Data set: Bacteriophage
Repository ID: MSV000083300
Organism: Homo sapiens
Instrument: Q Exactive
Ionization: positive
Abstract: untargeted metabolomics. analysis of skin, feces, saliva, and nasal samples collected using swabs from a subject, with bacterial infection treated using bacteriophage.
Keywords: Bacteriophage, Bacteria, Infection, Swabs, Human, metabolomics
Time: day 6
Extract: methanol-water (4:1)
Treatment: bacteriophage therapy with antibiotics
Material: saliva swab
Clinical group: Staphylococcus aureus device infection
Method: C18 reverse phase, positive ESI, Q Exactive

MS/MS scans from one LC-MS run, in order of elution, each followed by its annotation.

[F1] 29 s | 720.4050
70.0655 100 C4H8N+
84.0808 10 C5H10N+
98.0602 63 C5H8NO+
126.0551 72 C6H8NO2+
127.0868 3
129.1023 96 C6H13N2O+
130.0500 6 C5H8NO3+
147.0767 25 C5H11N2O3+
151.1240 3
155.0819 14 C7H11N2O2+
167.1183 16 C9H15N2O+
186.1239 41 C8H16N3O2+
195.1128 19 C10H15N2O2+
227.1031 6 C10H15N2O4+
244.1294 56 C10H18N3O4+
252.1342 10 C12H18N3O3+
283.1767 53 C13H23N4O3+
380.2294 52
477.2788 13 C18H37N8O7+
526.2985 7 C23H40N7O7+ (loss of C10H14N2O2)
623.3505 4 C28H47N8O8+ (loss of C5H7NO)
720.4067 16 C33H54N9O9+ precursor
Annotation: Ion C33H54N9O9+, likely [M+H]+ of C33H53N9O9; structure open. Likely class: Polypeptides.
Structure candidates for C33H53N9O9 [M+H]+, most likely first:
19% NCCCCC(NC(=O)CNC(=O)C1CCCN1C(=O)C1CCCN1C(=O)C1CCCN1)C(=O)N1CCCC1C(=O)NC(CCC(N)=O)C(=O)O (in silico)
81% something else

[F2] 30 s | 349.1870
70.0655 100 C4H8N+
98.0601 20 C5H8NO+
109.0763 5 C6H9N2+
115.0870 3
126.0550 25 C6H8NO2+
127.0866 10 C6H11N2O+
137.0711 9 C7H9N2O+
151.1230 3
155.0816 30 C7H11N2O2+ (loss of C10H14N2O2)
167.1180 15 C9H15N2O+ (loss of C8H10N2O3)
175.1191 2
177.1023 14 C10H13N2O+ (loss of C7H12N2O3)
183.0770 3
195.1130 31 C10H15N2O2+ (loss of C7H10N2O2)
224.1394 10 C11H18N3O2+ (loss of C6H7NO2)
252.1345 58 C12H18N3O3+ (loss of C5H7NO)
268.8911 3
321.1905 4
349.1872 74 C17H25N4O4+ precursor
Annotation: Ion C17H25N4O4+, likely [M+H]+ of C17H24N4O4; structure open.
Structure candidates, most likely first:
14% O=C1NCC(=O)N2CCCC2C(=O)N2CCCC2C(=O)N2CCCC12 as [M+H]+ (in silico)
4% O=C(O)C1CCCN1C(=O)CNC(=O)C1CCCN1C(=O)C1CCCN1 as [M+H-H2O]+ (in silico)
82% something else

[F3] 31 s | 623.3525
70.0655 100 C4H8N+
84.0809 6 C5H10N+
85.0517 5
98.0601 21 C5H8NO+
126.0548 28 C6H8NO2+
129.1023 97 C6H13N2O+
147.0762 25 C5H11N2O3+
155.0806 12
165.0673 8
167.1181 8 C9H15N2O+
186.1238 56 C8H16N3O2+
195.1128 7 C10H15N2O2+
227.1033 8
244.1299 72
252.1337 10 C12H18N3O3+
283.1764 67 C13H23N4O3+
328.2045 7
380.2295 35
427.7907 7
471.8767 6
616.2870 7
623.3539 45 C28H47N8O8+ precursor
Annotation: Ion C28H47N8O8+, likely [M+H]+ of C28H46N8O8; structure open. Likely class: Polypeptides.
Structure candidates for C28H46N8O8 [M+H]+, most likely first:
15% NCCCCC(NC(=O)CNC(=O)C1CCCN1C(=O)C1CCCN1)C(=O)N1CCCC1C(=O)NC(CCC(N)=O)C(=O)O (in silico)
85% something else

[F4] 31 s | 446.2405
70.0655 72 C4H8N+
84.0445 4 C4H6NO+
84.0809 7 C5H10N+
86.0964 4 C5H12N+
98.0602 25 C5H8NO+
126.0551 38 C6H8NO2+
127.0868 21 C6H11N2O+
147.0772 4 C5H11N2O3+
155.0816 30 C7H11N2O2+
167.1178 17 C9H15N2O+
177.1025 8 C10H13N2O+
183.0777 3
195.1132 44 C10H15N2O2+
211.1080 3 C10H15N2O3+
224.1396 22 C11H18N3O2+
244.1300 8 C10H18N3O4+
252.1347 48 C12H18N3O3+ (loss of C10H14N2O2)
292.1664 3 C15H22N3O3+ (loss of C7H10N2O2)
321.1927 14 C16H25N4O3+ (loss of C6H7NO2)
349.1874 61 C17H25N4O4+ (loss of C5H7NO)
418.2457 10 C21H32N5O4+ (loss of CO)
446.2401 100 C22H32N5O5+ precursor
Annotation: Ion C22H32N5O5+, likely [M+H]+ of C22H31N5O5; structure open. Likely class: Carboxylic acids and derivatives.
Structure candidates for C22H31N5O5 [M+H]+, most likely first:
20% O=C1NCC(=O)N2CCCC2C(=O)N2CCCC2C(=O)N2CCCC2C(=O)N2CCCC12 (in silico)
80% something else

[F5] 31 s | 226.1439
70.0654 14 C4H8N+ (loss of C8H12O3)
86.0601 8 C4H8NO+ (loss of C8H12O2)
88.0760 7 C4H10NO+ (loss of C8H10O2)
95.0493 9 C6H7O+ (loss of C6H13NO2)
97.0649 15 C6H9O+ (loss of C6H11NO2)
108.0808 7 C7H10N+ (loss of C5H10O3)
109.0648 19 C7H9O+ (loss of C5H11NO2)
120.0811 7 C8H10N+ (loss of C4H10O3)
124.0758 20 C7H10NO+ (loss of C5H10O2)
126.0552 10 C6H8NO2+ (loss of C6H12O)
126.0913 7 C7H12NO+ (loss of C5H8O2)
139.0754 19 C8H11O2+ (loss of C4H9NO)
140.1068 7 C8H14NO+ (loss of C4H6O2)
150.0914 22 C9H12NO+ (loss of C3H8O2)
151.0754 38 C9H11O2+ (loss of C3H9NO)
166.1228 7 C10H16NO+ (loss of C2H4O2)
168.1020 15 C9H14NO2+ (loss of C3H6O)
190.1226 20 C12H16NO+ (loss of 2 H2O)
208.1002 8
208.1334 54 C12H18NO2+ (loss of H2O)
209.1311 7
226.1434 100 C12H20NO3+ precursor
Annotation: Ion C12H20NO3+, likely [M+H]+ of C12H19NO3; structure open.

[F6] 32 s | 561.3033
62.8912 3
70.0655 100 C4H8N+
77.0691 3
77.9522 3
86.0967 3
88.0830 3
89.9475 3
98.0601 65 C5H8NO+
126.0551 81 C6H8NO2+
167.1183 17 C9H15N2O+
173.0922 78 C7H13N2O3+
176.0795 4
195.1128 48 C10H15N2O2+
270.1450 92 C12H20N3O4+
273.9114 4
292.1682 4
367.1979 89 C17H27N4O5+ (loss of C10H14N2O2)
464.2491 19 C22H34N5O6+ (loss of C5H7NO)
561.3016 22 C27H41N6O7+ precursor
Annotation: Ion C27H41N6O7+, likely [M+H]+ of C27H40N6O7; structure open. Likely class: Polypeptides.
Structure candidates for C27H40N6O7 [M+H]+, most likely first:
20% O=C(O)CNC(=O)C1CCCN1C(=O)C1CCCN1C(=O)C1CCCN1C(=O)C1CCCN1C(=O)C1CCCN1 (in silico)
3% O=C(O)C1CCCN1C(=O)CNC(=O)C1CCCN1C(=O)C1CCCN1C(=O)C1CCCN1C(=O)C1CCCN1 (in silico)
77% something else

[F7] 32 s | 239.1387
70.0655 7 C4H8N+ (loss of C8H11NO3)
72.0810 2 C4H10N+ (loss of C8H9NO3)
81.0448 2 C4H5N2+ (loss of C8H14O3)
95.0602 3 C5H7N2+ (loss of C7H12O3)
99.0441 1 C5H7O2+ (loss of C7H12N2O)
109.0396 2 C5H5N2O+ (loss of C7H14O2)
109.0762 4 C6H9N2+ (loss of C6H10O3)
111.0553 4 C5H7N2O+ (loss of C7H12O2)
114.0912 4 C6H12NO+ (loss of C6H7NO2)
116.0701 2 C5H10NO2+ (loss of C7H9NO)
136.0758 5 C8H10NO+ (loss of C4H9NO2)
161.1072 2 C10H13N2+ (loss of C2H6O3)
165.0547 2 C9H9O3+ (loss of C3H10N2)
179.1181 6 C10H15N2O+ (loss of C2H4O2)
181.0464 4
182.0808 3 C9H12NO3+ (loss of C3H7N)
193.0974 2 C10H13N2O2+ (loss of C2H6O)
193.1328 4 C11H17N2O+ (loss of CH2O2)
203.1177 7 C12H15N2O+ (loss of 2 H2O)
221.0786 2
221.1286 35 C12H17N2O2+ (loss of H2O)
239.1392 100 C12H19N2O3+ precursor
Annotation: Tentative composition C12H19N2O3+.

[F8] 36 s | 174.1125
55.0548 4
57.0704 8 C4H9+ (loss of C4H7NO3)
70.0655 8 C4H8N+ (loss of C4H8O3)
71.0688 9
74.0240 100 C2H4NO2+ (loss of C6H12O)
74.0603 6 C3H8NO+ (loss of C5H8O2)
83.0857 8 C6H11+ (loss of C2H5NO3)
85.0649 27 C5H9O+ (loss of C3H7NO2)
101.0962 39 C6H13O+ (loss of C2H3NO2)
105.0386 13
114.0438 5
115.0754 13 C6H11O2+ (loss of C2H5NO)
125.0544 4
128.1070 32 C7H14NO+ (loss of CH2O2)
134.0594 2
154.0751 15
174.1146 5 C8H16NO3+ precursor
Annotation: Ion C8H16NO3+, likely [M+H]+ of C8H15NO3; structure open. Likely class: Carboxylic acids and derivatives.
Structure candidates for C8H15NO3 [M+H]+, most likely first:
24% 2-amino-4-oxooctanoic acid, CCCCC(=O)CC(N)C(=O)O
6% CC(C)CC(=O)CC(N)C(=O)O (in silico)
70% something else

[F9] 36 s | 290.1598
70.0654 13 C4H8N+
85.0285 16 C4H5O2+
86.0600 15 C4H8NO+
97.0282 23 C5H5O2+ (loss of C8H19NO4)
100.1121 67 C6H14N+ (loss of C7H10O6)
112.1121 13 C7H14N+ (loss of C6H10O6)
120.0808 13 C8H10N+ (loss of C5H14O6)
121.0886 19 C8H11N+•
127.0389 25 C6H7O3+ (loss of C7H17NO3)
143.0578 18
146.1178 41 C7H16NO2+ (loss of C6H8O4)
158.1177 32 C8H16NO2+ (loss of C5H8O4)
161.0685 12
176.1184 14
177.0180 15
178.1222 12 C11H16NO+ (loss of C2H8O5)
224.1289 15 C12H18NO3+ (loss of CH6O3)
226.1432 29 C12H20NO3+ (loss of CH2O2 + H2O)
244.1546 88 C12H22NO4+ (loss of CH2O2)
258.1131 14
272.1496 100 C13H22NO5+ (loss of H2O)
290.1596 75 C13H24NO6+ precursor
Annotation: Composition C13H24NO6+; not identified further. Likely class: Carboxylic acids and derivatives.

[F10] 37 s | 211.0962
70.0654 4
93.0698 6 C7H9+ (loss of C4H6O4)
95.0494 6 C6H7O+ (loss of C5H8O3)
99.0438 3
105.0701 3
109.0646 3
121.0647 7 C8H9O+ (loss of C3H6O3)
123.0436 7 C7H7O2+ (loss of C4H8O2)
137.0596 7 C8H9O2+ (loss of C3H6O2)
149.0599 22 C9H9O2+ (loss of C2H6O2)
151.0750 4
165.0909 4
166.0625 3
167.0704 100 C9H11O3+ (loss of C2H4O)
179.0334 6
181.0861 15 C10H13O3+ (loss of CH2O)
187.9169 8
193.0845 4
193.0975 4
193.1339 17
205.9275 8
211.0930 35
Annotation: Composition C11H15O4+; not identified further. Another ion of the same compound would help confirm this.

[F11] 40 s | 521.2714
70.0655 56 C4H8N+
98.0600 13 C5H8NO+
126.0551 25 C6H8NO2+
127.0866 66 C6H11N2O+
154.1371 2
155.0815 100 C7H11N2O2+
167.1183 8 C9H15N2O+
173.0920 36 C7H13N2O3+
195.1124 16 C10H15N2O2+
213.9835 3
224.1392 5 C11H18N3O2+
252.1105 4
252.1345 37 C12H18N3O3+
270.1447 54 C12H20N3O4+
275.1384 2
304.1722 2
349.1873 15 C17H25N4O4+ (loss of C7H12N2O3)
367.1978 79 C17H27N4O5+ (loss of C7H10N2O2)
521.2734 12 C24H37N6O7+ precursor
Annotation: Ion C24H37N6O7+, likely [M+H]+ of C24H36N6O7; structure open. Likely class: Polypeptides.
Structure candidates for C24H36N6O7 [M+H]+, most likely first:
19% NCC(=O)N1CCCC1C(=O)N1CCCC1C(=O)N1CCCC1C(=O)N1CCCC1C(=O)NCC(=O)O (in silico)
11% O=C(NCC(=O)N1CCCC1C(=O)N1CCCC1C(=O)NCC(=O)N1CCCC1C(=O)O)C1CCCN1
70% something else

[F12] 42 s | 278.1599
70.0655 7 C4H8N+
83.0857 3
85.0286 4
87.0317 5
100.1121 25 C6H14N+ (loss of C6H10O6)
112.1120 5 C7H14N+ (loss of C5H10O6)
120.0799 3
131.0581 15
136.0756 6 C8H10NO+ (loss of C4H14O5)
142.1225 6 C8H16NO+ (loss of C4H8O5)
146.1180 7 C7H16NO2+ (loss of C5H8O4)
158.1177 3
196.1335 21 C11H18NO2+ (loss of CH6O4)
202.1231 4
214.1438 100 C11H20NO3+ (loss of CH2O2 + H2O)
218.1541 4
232.1547 18 C11H22NO4+ (loss of CH2O2)
242.1384 39 C12H20NO4+ (loss of 2 H2O)
260.1490 80 C12H22NO5+ (loss of H2O)
Annotation: Ion C12H24NO6+, likely [M+H]+ of C12H23NO6; structure open.

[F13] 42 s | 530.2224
70.0655 10
137.0599 98 C8H9O2+
167.0704 100 C9H11O3+
303.1223 9 C17H19O5+
315.1264 8
Annotation: Ion C24H36NO12+, likely [M+NH4]+ of C24H32O12; structure open.

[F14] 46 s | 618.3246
70.0655 69 C4H8N+
98.0601 21 C5H8NO+
126.0550 35 C6H8NO2+
127.0866 59 C6H11N2O+
155.0816 100 C7H11N2O2+
167.1179 11 C9H15N2O+
173.0922 48 C7H13N2O3+
177.1026 4
195.1129 27 C10H15N2O2+
224.1394 6 C11H18N3O2+
252.1345 37 C12H18N3O3+
270.1449 76 C12H20N3O4+
321.1923 3
349.1872 32
367.1978 42 C17H27N4O5+
446.2414 3
464.2505 65 C22H34N5O6+ (loss of C7H10N2O2)
618.3293 5 C29H44N7O8+ precursor
Annotation: Ion C29H44N7O8+, likely [M+H]+ of C29H43N7O8; structure open. Likely class: Polypeptides.
Structure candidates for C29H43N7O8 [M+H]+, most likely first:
20% NCC(=O)N1CCCC1C(=O)N1CCCC1C(=O)N1CCCC1C(=O)N1CCCC1C(=O)N1CCCC1C(=O)NCC(=O)O (in silico)
80% something else

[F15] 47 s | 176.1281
56.0501 4 C3H6N+ (loss of C5H12O3)
69.0703 6 C5H9+ (loss of C3H9NO3)
70.0656 5 C4H8N+ (loss of C4H10O3)
74.0240 36 C2H4NO2+ (loss of C6H14O)
95.0856 31 C7H11+ (loss of CH7NO3)
112.1121 100 C7H14N+ (loss of CH2O2 + H2O)
113.0711 2
113.0962 4 C7H13O+ (loss of CH5NO2)
118.0464 4
130.1227 46 C7H16NO+ (loss of CH2O2)
158.1178 12 C8H16NO2+ (loss of H2O)
159.0768 2
176.1281 3 C8H18NO3+ precursor
Annotation: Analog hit: 2-amino-3-hydroxynonanoic acid | CCCCCCC(O)C(N)C(=O)O | [M+H]+ | delta -14.0157 | -CH2. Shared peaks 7, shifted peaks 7. Formula C8H17NO3, [M+H]+. Likely change: one CH2 fewer (demethylated form or lower homolog). Treat the relationship as a lead only.

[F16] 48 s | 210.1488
56.9653 1
70.0655 24 C4H8N+ (loss of C8H12O2)
84.0810 1 C5H10N+ (loss of C7H10O2)
86.0966 2 C5H12N+ (loss of C7H8O2)
110.0600 2 C6H8NO+ (loss of C6H12O)
118.0462 1
133.1011 2 C10H13+ (loss of C2H7NO2)
134.0965 5 C9H12N+ (loss of C3H8O2)
135.0806 15 C9H11O+ (loss of C3H9NO)
143.0380 1
151.0383 2
155.0815 1
161.0489 1
167.0702 2
174.1278 1 C12H16N+ (loss of 2 H2O)
175.1118 2 C12H15O+ (loss of H2O + NH3)
187.0288 4
192.1018 3
192.1380 7 C12H18NO+ (loss of H2O)
205.0384 6
205.9281 1
210.1489 100 C12H20NO2+ precursor
Annotation: Composition C12H20NO2+; not identified further.

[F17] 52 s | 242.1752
70.0655 3
82.0652 2
86.0601 5 C4H8NO+ (loss of C9H16O2)
110.0598 3
112.0874 2
123.0443 2
123.0803 4
125.0963 4 C8H13O+ (loss of C5H11NO2)
126.0911 2
128.0706 100 C6H10NO2+ (loss of C7H14O)
138.0916 5 C8H12NO+ (loss of C5H12O2)
140.0470 3
155.0712 5 C8H11O3+ (loss of C5H13N)
181.0495 5
196.1694 3
206.1370 4
206.1543 5 C13H20NO+ (loss of 2 H2O)
215.0603 3
224.1277 4
224.1472 2
224.1650 13 C13H22NO2+ (loss of H2O)
242.1773 27 C13H24NO3+ precursor
Annotation: Ion C13H24NO3+, likely [M+H]+ of C13H23NO3; structure open.

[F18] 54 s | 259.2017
70.0654 2
72.0811 100 C4H10N+ (loss of C9H17NO3)
128.0706 41 C6H10NO2+ (loss of C7H17NO)
145.0972 2
242.1751 7 C13H24NO3+ (loss of NH3)
259.2018 11 C13H27N2O3+ precursor
Annotation: Ion C13H27N2O3+, likely [M+H]+ of C13H26N2O3; structure open.

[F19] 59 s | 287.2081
60.0562 24
70.0655 27 C4H8N+
71.0495 2 C4H7O+
72.0811 10 C4H10N+
100.0755 3 C5H10NO+ (loss of C8H17N3O2)
112.0871 12 C5H10N3+ (loss of C8H17NO3)
114.1028 10 C5H12N3+ (loss of C8H15NO3)
116.0707 5 C5H10NO2+ (loss of C8H17N3O)
130.0976 13 C5H12N3O+ (loss of C8H15NO2)
158.0925 9 C6H12N3O2+ (loss of C7H15NO)
171.1498 3 C9H19N2O+ (loss of C4H8N2O2)
182.1541 55 C11H20NO+ (loss of C2H7N3O2)
184.1701 23 C11H22NO+ (loss of C2H5N3O2)
228.1595 16 C12H22NO3+ (loss of CH5N3)
241.0744 7
252.1710 8 C13H22N3O2+ (loss of H2O + NH3)
259.0857 4
270.1822 11 C13H24N3O3+ (loss of NH3)
287.2081 100 C13H27N4O3+ precursor
Annotation: Ion C13H27N4O3+, likely [M+H]+ of C13H26N4O3; structure open. Likely class: Carboxylic acids and derivatives.

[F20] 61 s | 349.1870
69.9095 3
70.0655 100 C4H8N+
70.9732 3
98.0600 27 C5H8NO+
108.9368 4
109.0758 9 C6H9N2+
126.0552 27 C6H8NO2+
127.0865 11 C6H11N2O+
137.0709 10 C7H9N2O+
155.0814 37 C7H11N2O2+ (loss of C10H14N2O2)
167.1182 19 C9H15N2O+ (loss of C8H10N2O3)
177.1024 10 C10H13N2O+ (loss of C7H12N2O3)
195.1128 41 C10H15N2O2+ (loss of C7H10N2O2)
213.7793 4
224.1384 9
252.1344 69 C12H18N3O3+ (loss of C5H7NO)
272.9190 3
321.1920 7 C16H25N4O3+ (loss of CO)
349.1859 88 C17H25N4O4+ precursor
Annotation: Ion C17H25N4O4+, likely [M+H]+ of C17H24N4O4; structure open.
Structure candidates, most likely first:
14% O=C1NCC(=O)N2CCCC2C(=O)N2CCCC2C(=O)N2CCCC12 as [M+H]+ (in silico)
4% O=C(O)C1CCCN1C(=O)CNC(=O)C1CCCN1C(=O)C1CCCN1 as [M+H-H2O]+ (in silico)
82% something else

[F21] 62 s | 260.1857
72.0812 33 C4H10N+ (loss of C9H16O4)
73.0844 15
82.0652 13 C5H8N+ (loss of C8H18O4)
86.0602 84 C4H8NO+ (loss of C9H18O3)
107.0857 8 C8H11+ (loss of C5H15NO4)
109.1014 10 C8H13+ (loss of C5H13NO4)
125.0961 28 C8H13O+ (loss of C5H13NO3)
127.1119 12 C8H15O+ (loss of C5H11NO3)
128.0708 12 C6H10NO2+ (loss of C7H16O2)
129.0738 9
138.0916 13 C8H12NO+ (loss of C5H14O3)
143.1067 100 C8H15O2+ (loss of C5H11NO2)
166.1228 11 C10H16NO+ (loss of C3H10O3)
184.1335 16 C10H18NO2+ (loss of C3H8O2)
202.1440 12 C10H20NO3+ (loss of C3H6O)
206.1543 9 C13H20NO+ (loss of 3 H2O)
207.1381 18 C13H19O2+ (loss of 2 H2O + NH3)
214.1443 10 C11H20NO3+ (loss of C2H6O)
224.1649 41 C13H22NO2+ (loss of 2 H2O)
225.1492 16 C13H21O3+ (loss of H2O + NH3)
242.1753 20 C13H24NO3+ (loss of H2O)
260.1857 71 C13H26NO4+ precursor
Annotation: Composition C13H26NO4+; not identified further.

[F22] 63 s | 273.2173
70.0656 12 C4H8N+
72.0810 4
84.0809 43 C5H10N+ (loss of C9H19NO3)
86.0966 100 C5H12N+ (loss of C9H17NO3)
98.0965 14 C6H12N+ (loss of C8H17NO3)
103.1231 7 C5H15N2+ (loss of C9H14O3)
123.0442 22 C7H7O2+ (loss of C7H22N2O)
142.0863 39 C7H12NO2+ (loss of C7H17NO)
147.0443 6
149.0601 2
159.1128 15 C7H15N2O2+ (loss of C7H14O)
163.0752 3
167.0705 3
173.0649 5
227.2126 2
230.1172 6
255.2064 6 C14H27N2O2+ (loss of H2O)
256.1907 6 C14H26NO3+ (loss of NH3)
273.2173 34 C14H29N2O3+ precursor
Annotation: Ion C14H29N2O3+, likely [M+H]+ of C14H28N2O3; structure open.

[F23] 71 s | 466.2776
70.0655 33 C4H8N+
97.0759 3
100.0760 3
112.0870 6 C5H10N3+
113.0712 7 C5H9N2O+
115.0867 4 C5H11N2O+
116.0707 7 C5H10NO2+
117.1018 2
140.0816 3
155.0707 2
167.1177 3
185.1035 45 C7H13N4O2+
194.1290 26 C10H16N3O+
195.1132 35 C10H15N2O2+
212.1394 4 C10H18N3O2+
213.1234 46 C10H17N2O3+
237.1343 9 C11H17N4O2+
254.1613 96 C11H20N5O2+
272.1729 5
352.1996 3
369.2247 9 C16H29N6O4+ (loss of C5H7NO)
466.2775 100 C21H36N7O5+ precursor
Annotation: Ion C21H36N7O5+, likely [M+H]+ of C21H35N7O5; structure open. Likely class: Polypeptides.
Structure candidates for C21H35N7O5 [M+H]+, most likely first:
19% N=C(N)NCCCC(NC(=O)C1CCCN1)C(=O)N1CCCC1C(=O)N1CCCC1C(=O)O (in silico)
3% N=C(N)NCCCC(N)C(=O)N1CCCC1C(=O)N1CCCC1C(=O)N1CCCC1C(=O)O (in silico)
78% something else

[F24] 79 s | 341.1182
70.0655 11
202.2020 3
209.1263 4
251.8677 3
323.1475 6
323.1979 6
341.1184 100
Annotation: Unknown.

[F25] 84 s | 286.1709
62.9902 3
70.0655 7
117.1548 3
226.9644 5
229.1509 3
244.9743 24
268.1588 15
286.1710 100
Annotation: No annotation.
